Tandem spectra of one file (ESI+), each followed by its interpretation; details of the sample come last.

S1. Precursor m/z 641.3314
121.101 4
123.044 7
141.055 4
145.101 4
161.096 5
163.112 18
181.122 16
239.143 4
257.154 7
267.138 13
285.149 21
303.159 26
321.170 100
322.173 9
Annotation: Ion formula C36H49O10+; adduct and structure open. Eluted at 3.9 min.
Peak assignments: 123.044 C7H7O2+ | 145.101 C11H13+ | 161.096 C11H13O+ | 163.112 C11H15O+ | 181.122 C11H17O2+ | 257.154 C17H21O2+ | 267.138 C18H19O2+ | 285.149 C18H21O3+ | 303.159 C18H23O4+ | 321.170 C18H25O5+

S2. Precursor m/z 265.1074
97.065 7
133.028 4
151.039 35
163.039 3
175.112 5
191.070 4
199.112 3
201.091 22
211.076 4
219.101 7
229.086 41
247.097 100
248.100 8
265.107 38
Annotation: C14H17O5+; most likely C14H16O5 as [M+H]+. No structure assigned. Eluted at 3.8 min.
Peak assignments: 97.065 C6H9O+ | 151.039 C8H7O3+ | 175.112 C12H15O+ (C2H2O4 lost) | 201.091 C13H13O2+ (CH2O2 + H2O lost) | 211.076 C14H11O2+ (3 H2O lost) | 219.101 C13H15O3+ (CH2O2 lost) | 229.086 C14H13O3+ (2 H2O lost) | 247.097 C14H15O4+ (H2O lost) | 265.107 C14H17O5+ precursor
Ranked candidates for C14H16O5 [M+H]+: CC(=CCc1cc(C(=O)O)ccc1O)CCC(=O)O (in silico), p=0.11 | other, p=0.89

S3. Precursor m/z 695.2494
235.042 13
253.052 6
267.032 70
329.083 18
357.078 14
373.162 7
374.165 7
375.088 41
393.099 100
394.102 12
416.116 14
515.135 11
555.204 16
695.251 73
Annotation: Unassigned. Eluted at 3.9 min.

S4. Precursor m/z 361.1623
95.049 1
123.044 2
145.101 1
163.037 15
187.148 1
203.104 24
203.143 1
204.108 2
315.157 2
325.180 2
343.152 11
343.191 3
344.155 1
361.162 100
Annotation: C18H26NaO6+; most likely C18H26O6 as [M+Na]+. No structure assigned. Eluted at 3.8 min.
Peak assignments: 95.049 C6H7O+ | 123.044 C7H7O2+ | 145.101 C11H13+ | 163.037 C7H8NaO3+ | 187.148 C14H19+ | 203.104 C11H16NaO2+ | 203.143 C14H19O+ | 315.157 C17H24NaO4+ (CH2O2 lost) | 343.152 C18H24NaO5+ (H2O lost) | 361.162 C18H26NaO6+ precursor

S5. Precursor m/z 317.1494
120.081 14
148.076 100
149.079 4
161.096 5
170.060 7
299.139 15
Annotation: Best ion formula, uncertain: C17H21N2O4+. Eluted at 3.9 min.
Peak assignments: 120.081 C8H10N+ | 148.076 C9H10NO+ | 161.096 C11H13O+ | 170.060 C11H8NO+ | 299.139 C17H19N2O3+ (H2O lost)

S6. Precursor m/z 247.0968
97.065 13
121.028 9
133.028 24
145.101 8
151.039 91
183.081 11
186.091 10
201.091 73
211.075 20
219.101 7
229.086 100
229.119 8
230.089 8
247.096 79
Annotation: Ion formula C14H15O4+; adduct and structure open. Eluted at 3.8 min.
Peak assignments: 97.065 C6H9O+ | 121.028 C7H5O2+ | 133.028 C8H5O2+ | 145.101 C11H13+ | 151.039 C8H7O3+ (C6H8O lost) | 183.081 C13H11O+ (CH2O2 + H2O lost) | 201.091 C13H13O2+ (CH2O2 lost) | 211.075 C14H11O2+ (2 H2O lost) | 219.101 C13H15O3+ (CO lost) | 229.086 C14H13O3+ (H2O lost) | 247.096 C14H15O4+ precursor

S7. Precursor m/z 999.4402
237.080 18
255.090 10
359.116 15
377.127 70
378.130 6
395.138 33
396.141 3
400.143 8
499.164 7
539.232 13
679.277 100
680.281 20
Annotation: No annotation. Eluted at 3.9 min.

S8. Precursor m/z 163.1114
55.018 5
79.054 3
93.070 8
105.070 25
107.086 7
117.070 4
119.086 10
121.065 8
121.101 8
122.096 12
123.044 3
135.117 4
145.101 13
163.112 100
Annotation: Ion formula C11H15O+; adduct and structure open. Eluted at 3.8 min.
Peak assignments: 55.018 C3H3O+ | 79.054 C6H7+ (C5H8O lost) | 93.070 C7H9+ (C4H6O lost) | 105.070 C8H9+ (C3H6O lost) | 107.086 C8H11+ (C3H4O lost) | 117.070 C9H9+ (C2H6O lost) | 119.086 C9H11+ (C2H4O lost) | 121.065 C8H9O+ (C3H6 lost) | 135.117 C10H15+ (CO lost) | 145.101 C11H13+ (H2O lost) | 163.112 C11H15O+ precursor

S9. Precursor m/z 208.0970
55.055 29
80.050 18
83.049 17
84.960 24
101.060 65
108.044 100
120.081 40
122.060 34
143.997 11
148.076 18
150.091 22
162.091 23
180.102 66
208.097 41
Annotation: Ion formula C11H14NO3+; adduct and structure open. Eluted at 3.7 min.
Peak assignments: 55.055 C4H7+ | 80.050 C5H6N+ | 83.049 C5H7O+ | 101.060 C5H9O2+ | 108.044 C6H6NO+ | 120.081 C8H10N+ (C3H4O3 lost) | 122.060 C7H8NO+ (C4H6O2 lost) | 148.076 C9H10NO+ (C2H4O2 lost) | 150.091 C9H12NO+ (C2H2O2 lost) | 162.091 C10H12NO+ (CH2O2 lost) | 180.102 C10H14NO2+ (CO lost) | 208.097 C11H14NO3+ precursor
Ranked candidates: 5-[2-formyl-5-(hydroxymethyl)pyrrol-1-yl]pentanoic acid, O=Cc1ccc(CO)n1CCCCC(=O)O as [M+H-H2O]+ (in silico), p=0.06 | CC(C)C1C(=O)OCc2ccc(C=O)n21 as [M+H]+, p=0.06 | CC(CC(=O)O)Cn1c(C=O)ccc1CO as [M+H-H2O]+ (in silico), p=0.03 | other, p=0.85

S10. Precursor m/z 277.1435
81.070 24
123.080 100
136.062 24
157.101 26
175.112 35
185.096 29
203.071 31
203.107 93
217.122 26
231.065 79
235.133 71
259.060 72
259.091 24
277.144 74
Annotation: Ion formula C16H21O4+; adduct and structure open. Eluted at 3.8 min.
Peak assignments: 81.070 C6H9+ | 123.080 C8H11O+ | 157.101 C12H13+ | 175.112 C12H15O+ | 185.096 C13H13O+ (C3H8O3 lost) | 203.071 C12H11O3+ (C4H10O lost) | 203.107 C13H15O2+ (C3H6O2 lost) | 217.122 C14H17O2+ (C2H4O2 lost) | 235.133 C14H19O3+ (C2H2O lost) | 277.144 C16H21O4+ precursor

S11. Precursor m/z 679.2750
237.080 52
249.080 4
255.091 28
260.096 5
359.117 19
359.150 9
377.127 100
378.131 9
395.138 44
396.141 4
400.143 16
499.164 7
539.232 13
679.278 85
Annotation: No confident match or formula. Eluted at 3.9 min.

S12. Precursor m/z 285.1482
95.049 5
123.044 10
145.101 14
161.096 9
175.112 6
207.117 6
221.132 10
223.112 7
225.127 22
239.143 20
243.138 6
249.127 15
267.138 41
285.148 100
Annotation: Ion formula C18H21O3+; adduct and structure open. Eluted at 3.8 min.
Peak assignments: 95.049 C6H7O+ | 123.044 C7H7O2+ | 145.101 C11H13+ | 161.096 C11H13O+ | 175.112 C12H15O+ | 207.117 C16H15+ (C2H6O3 lost) | 221.132 C17H17+ (CH2O2 + H2O lost) | 223.112 C16H15O+ (C2H6O2 lost) | 225.127 C16H17O+ (C2H4O2 lost) | 239.143 C17H19O+ (CH2O2 lost) | 243.138 C16H19O2+ (C2H2O lost) | 249.127 C18H17O+ (2 H2O lost) | 267.138 C18H19O2+ (H2O lost) | 285.148 C18H21O3+ precursor

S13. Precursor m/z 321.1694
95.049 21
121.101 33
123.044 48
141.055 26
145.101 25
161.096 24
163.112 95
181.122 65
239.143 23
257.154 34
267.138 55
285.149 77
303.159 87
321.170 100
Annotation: Ion formula C18H25O5+; adduct and structure open. Eluted at 3.8 min.
Peak assignments: 95.049 C6H7O+ | 123.044 C7H7O2+ | 141.055 C7H9O3+ | 145.101 C11H13+ | 161.096 C11H13O+ | 163.112 C11H15O+ | 181.122 C11H17O2+ | 239.143 C17H19O+ (CH6O4 lost) | 257.154 C17H21O2+ (CH2O2 + H2O lost) | 267.138 C18H19O2+ (3 H2O lost) | 285.149 C18H21O3+ (2 H2O lost) | 303.159 C18H23O4+ (H2O lost) | 321.170 C18H25O5+ precursor

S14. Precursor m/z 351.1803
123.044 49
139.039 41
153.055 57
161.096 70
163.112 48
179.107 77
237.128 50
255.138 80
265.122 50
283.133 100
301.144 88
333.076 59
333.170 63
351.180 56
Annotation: C19H27O6+; most likely C19H26O6 as [M+H]+. No structure assigned. Eluted at 3.8 min.
Peak assignments: 123.044 C7H7O2+ | 139.039 C7H7O3+ | 153.055 C8H9O3+ | 161.096 C11H13O+ | 163.112 C11H15O+ | 179.107 C11H15O2+ | 237.128 C17H17O+ | 255.138 C17H19O2+ (C2H8O4 lost) | 265.122 C18H17O2+ (CH10O4 lost) | 283.133 C18H19O3+ (CH8O3 lost) | 301.144 C18H21O4+ (CH6O2 lost) | 333.170 C19H25O5+ (H2O lost) | 351.180 C19H27O6+ precursor
Ranked candidates for C19H26O6 [M+H]+: COC(=O)C(C)=CCCC(C)=CCC1(CC(=O)O)CC(=O)CCC1=O, p=0.07 | C=C(CCC(=O)O)C1CCC2(C)OC3=C(CC12)C(=O)C(OC)CC3O (in silico), p=0.03 | other, p=0.90

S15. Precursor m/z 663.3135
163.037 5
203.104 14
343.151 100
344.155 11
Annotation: Ion formula C36H48NaO10+; adduct and structure open. Eluted at 3.9 min.
Peak assignments: 163.037 C7H8NaO3+ | 203.104 C11H16NaO2+ | 343.151 C18H24NaO5+

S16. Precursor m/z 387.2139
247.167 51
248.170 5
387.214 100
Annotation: C21H32NaO5+; most likely C21H32O5 as [M+Na]+. No structure assigned. Eluted at 3.9 min.
Peak assignments: 247.167 C14H24NaO2+ | 387.214 C21H32NaO5+ precursor
Ranked candidates for C21H32O5 [M+Na]+: Talarolutin B, CC1CC(=O)C2=C(O1)OC1(C)CCC3C(C)(C)C(O)CC(O)C3(C)C1C2, p=0.22 | Tricycloalternarene 6a, CC(CCC(O)C(C)(C)O)C1=CCC2(C)OC3=C(CC12)C(=O)CCC3O, p=0.11 | Tricycloalternarene E, CC(CO)CCCC(C)C1=CCC2(C)OC3=C(CC12O)C(=O)C(O)CC3, p=0.11 | Tricycloalternarene 6b, CC(CCC(O)C(C)(C)O)C1=CCC2(C)OC3=C(CC12)C(=O)C(O)CC3, p=0.08 | other, p=0.48

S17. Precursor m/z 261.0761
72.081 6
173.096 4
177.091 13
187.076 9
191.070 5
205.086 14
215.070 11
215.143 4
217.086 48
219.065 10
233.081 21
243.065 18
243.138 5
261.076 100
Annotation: C14H13O5+; most likely C14H12O5 as [M+H]+. No structure assigned. Eluted at 3.7 min.
Peak assignments: 173.096 C12H13O+ (C2O4 lost) | 177.091 C11H13O2+ (C3O3 lost) | 187.076 C12H11O2+ (C2H2O3 lost) | 191.070 C11H11O3+ (C3H2O2 lost) | 205.086 C12H13O3+ (C2O2 lost) | 215.070 C13H11O3+ (CH2O2 lost) | 217.086 C13H13O3+ (CO2 lost) | 219.065 C12H11O4+ (C2H2O lost) | 233.081 C13H13O4+ (CO lost) | 243.065 C14H11O4+ (H2O lost) | 261.076 C14H13O5+ precursor
Ranked candidates for C14H12O5 [M+H]+: 1-deoxyrubralactone, COc1cc(O)c2c(=O)oc3c(c2c1)C(C)CC3=O, p=0.05 | COc1cc(O)c2c(=O)oc3c(c2c1)C(=O)CC3C, p=0.05 | other, p=0.90

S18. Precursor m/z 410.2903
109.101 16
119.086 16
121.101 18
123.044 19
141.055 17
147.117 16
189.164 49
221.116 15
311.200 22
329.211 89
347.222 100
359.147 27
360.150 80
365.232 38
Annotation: C23H40NO5+; most likely C23H36O5 as [M+NH4]+. No structure assigned. Class: Prenol lipids. Eluted at 3.9 min.
Peak assignments: 109.101 C8H13+ | 119.086 C9H11+ | 123.044 C7H7O2+ | 141.055 C7H9O3+ | 147.117 C11H15+ | 189.164 C14H21+ | 221.116 C13H17O3+ | 311.200 C21H27O2+ (C2H13NO3 lost) | 329.211 C21H29O3+ (C2H11NO2 lost) | 347.222 C21H31O4+ (C2H9NO lost) | 365.232 C21H33O5+ (C2H7N lost)

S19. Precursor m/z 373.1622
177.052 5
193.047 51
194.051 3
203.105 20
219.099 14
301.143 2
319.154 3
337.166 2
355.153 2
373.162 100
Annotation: C19H26NaO6+; most likely C19H26O6 as [M+Na]+. No structure assigned. Eluted at 3.8 min.
Peak assignments: 177.052 C8H10NaO3+ | 193.047 C8H10NaO4+ | 203.105 C11H16NaO2+ | 219.099 C11H16NaO3+ | 319.154 C18H23O5+ (CH3NaO lost) | 373.162 C19H26NaO6+ precursor

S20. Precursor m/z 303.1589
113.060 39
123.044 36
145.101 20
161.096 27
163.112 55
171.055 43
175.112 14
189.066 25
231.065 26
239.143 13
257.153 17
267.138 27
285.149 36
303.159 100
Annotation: Ion formula C18H23O4+; adduct and structure open. This ion alone may not settle the call. Eluted at 3.7 min.
Peak assignments: 113.060 C6H9O2+ | 123.044 C7H7O2+ | 145.101 C11H13+ | 161.096 C11H13O+ | 163.112 C11H15O+ | 175.112 C12H15O+ | 231.065 C13H11O4+ (C5H12 lost) | 239.143 C17H19O+ (CH2O2 + H2O lost) | 257.153 C17H21O2+ (CH2O2 lost) | 267.138 C18H19O2+ (2 H2O lost) | 285.149 C18H21O3+ (H2O lost) | 303.159 C18H23O4+ precursor

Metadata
Organism: Alternaria
Acquired on: Q Exactive
Preparation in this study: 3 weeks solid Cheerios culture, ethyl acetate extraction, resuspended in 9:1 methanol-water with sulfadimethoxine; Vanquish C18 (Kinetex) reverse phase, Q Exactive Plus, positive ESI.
Sample metadata: material: fungal culture extract; extract: ethyl acetate; time: 3 weeks; method: C18 reverse phase, positive ESI, Q Exactive
Dataset: Chemical and Genetic Fungal Diversity
